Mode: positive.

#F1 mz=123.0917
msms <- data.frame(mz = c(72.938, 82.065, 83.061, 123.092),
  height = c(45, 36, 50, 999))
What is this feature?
Peaks explained: 83.061 C4H7N2+, 82.065 C5H8N+. Ion formula C7H11N2+; adduct and structure open. RT = 554 s

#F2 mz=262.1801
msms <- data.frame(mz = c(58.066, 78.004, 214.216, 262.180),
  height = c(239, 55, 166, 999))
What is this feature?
Ion formula C16H24NO2+; adduct and structure open. RT = 710 s.
Ranked candidates for C16H25NO3 [M+H-H2O]+: Axomadol, COc1cccc(C2(O)CC(O)CCC2CN(C)C)c1: 0.30 | something else: 0.70

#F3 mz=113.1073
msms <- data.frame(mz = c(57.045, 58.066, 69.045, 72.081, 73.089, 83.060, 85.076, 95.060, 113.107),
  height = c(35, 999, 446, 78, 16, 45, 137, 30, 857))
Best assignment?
Fragments: 85.076 C4H9N2+, 83.060 C4H7N2+, 72.081 C4H10N+, 69.045 C3H5N2+, 58.066 C3H8N+. Ion C6H13N2+, likely [M+H]+ of C6H12N2; structure open. Class: Organonitrogen compounds. RT = 705 s.
Ranked candidates for C6H13N2 [M]+: cyanomethyl-ethyl-dimethylazanium, CC[N+](C)(C)CC#N: 0.15 | something else: 0.85

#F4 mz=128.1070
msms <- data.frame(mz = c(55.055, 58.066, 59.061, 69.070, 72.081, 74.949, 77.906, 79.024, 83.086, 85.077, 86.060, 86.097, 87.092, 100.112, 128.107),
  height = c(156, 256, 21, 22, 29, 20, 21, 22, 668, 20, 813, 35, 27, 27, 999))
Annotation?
Assigned ions: 86.060 C4H8NO+, 83.086 C6H11+, 58.066 C3H8N+. Ion C7H14NO+, likely [M+H]+ of C7H13NO; structure open. RT = 709 s

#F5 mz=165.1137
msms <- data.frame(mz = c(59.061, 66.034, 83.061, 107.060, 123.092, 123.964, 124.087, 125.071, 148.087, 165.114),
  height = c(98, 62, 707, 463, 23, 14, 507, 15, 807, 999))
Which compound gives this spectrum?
Ion formula C8H13N4+; adduct and structure open. RT = 708 s

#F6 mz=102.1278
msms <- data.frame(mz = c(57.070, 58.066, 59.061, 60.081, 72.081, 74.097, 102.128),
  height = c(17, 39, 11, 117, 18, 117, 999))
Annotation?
Fragment formulas: 74.097 C4H12N+, 60.081 C3H10N+, 58.066 C3H8N+. Ion formula C6H16N+; adduct and structure open. Class: Organonitrogen compounds. RT = 708 s

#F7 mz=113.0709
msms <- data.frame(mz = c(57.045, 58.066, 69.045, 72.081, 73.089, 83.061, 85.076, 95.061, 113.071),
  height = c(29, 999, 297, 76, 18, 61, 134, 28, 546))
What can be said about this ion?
Fragments: 69.045 C3H5N2+, 58.066 C3H8N+. Ion formula C5H9N2O+; adduct and structure open. RT = 706 s

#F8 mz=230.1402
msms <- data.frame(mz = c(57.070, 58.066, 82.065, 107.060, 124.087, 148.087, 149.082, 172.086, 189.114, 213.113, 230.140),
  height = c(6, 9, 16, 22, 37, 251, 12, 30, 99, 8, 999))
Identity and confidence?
Fragments: 189.114 C10H13N4+, 172.086 C10H10N3+, 148.087 C8H10N3+, 124.087 C6H10N3+. Ion formula C12H16N5+; adduct and structure open. Class: Diazines. RT = 709 s

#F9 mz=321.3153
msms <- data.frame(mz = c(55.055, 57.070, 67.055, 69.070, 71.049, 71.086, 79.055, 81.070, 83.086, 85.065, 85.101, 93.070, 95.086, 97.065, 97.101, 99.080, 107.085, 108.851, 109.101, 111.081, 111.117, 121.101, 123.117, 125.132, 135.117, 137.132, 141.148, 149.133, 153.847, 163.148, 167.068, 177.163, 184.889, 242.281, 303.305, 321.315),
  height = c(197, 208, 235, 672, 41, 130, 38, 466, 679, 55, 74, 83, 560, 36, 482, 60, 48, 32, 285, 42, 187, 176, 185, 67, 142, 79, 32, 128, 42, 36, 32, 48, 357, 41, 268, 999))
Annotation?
Peaks explained: 83.086 C6H11+, 69.070 C5H9+. Ion formula C22H41O+; adduct and structure open. Class: Fatty Acyls. RT = 550 s

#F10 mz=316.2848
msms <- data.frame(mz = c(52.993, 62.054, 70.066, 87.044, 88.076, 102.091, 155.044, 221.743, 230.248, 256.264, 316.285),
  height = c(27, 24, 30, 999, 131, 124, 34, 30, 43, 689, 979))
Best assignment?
Fragment formulas: 256.264 C16H34NO+, 87.044 C4H7O2+. Ion C18H38NO3+, likely [M+H]+ of C18H37NO3; structure open. RT = 712 s.
Ranked candidates for C18H37NO3 [M+H]+: 2-[dodecyl(2-hydroxyethyl)amino]ethyl acetate, CCCCCCCCCCCCN(CCO)CCOC(C)=O: 0.57 | something else: 0.43

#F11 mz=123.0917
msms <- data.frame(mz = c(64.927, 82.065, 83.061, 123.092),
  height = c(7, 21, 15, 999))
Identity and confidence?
Peaks explained: 83.061 C4H7N2+, 82.065 C5H8N+. Ion formula C7H11N2+; adduct and structure open. RT = 705 s

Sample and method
Source given for the study: environmental samples
MS platform: Q Exactive
Preparation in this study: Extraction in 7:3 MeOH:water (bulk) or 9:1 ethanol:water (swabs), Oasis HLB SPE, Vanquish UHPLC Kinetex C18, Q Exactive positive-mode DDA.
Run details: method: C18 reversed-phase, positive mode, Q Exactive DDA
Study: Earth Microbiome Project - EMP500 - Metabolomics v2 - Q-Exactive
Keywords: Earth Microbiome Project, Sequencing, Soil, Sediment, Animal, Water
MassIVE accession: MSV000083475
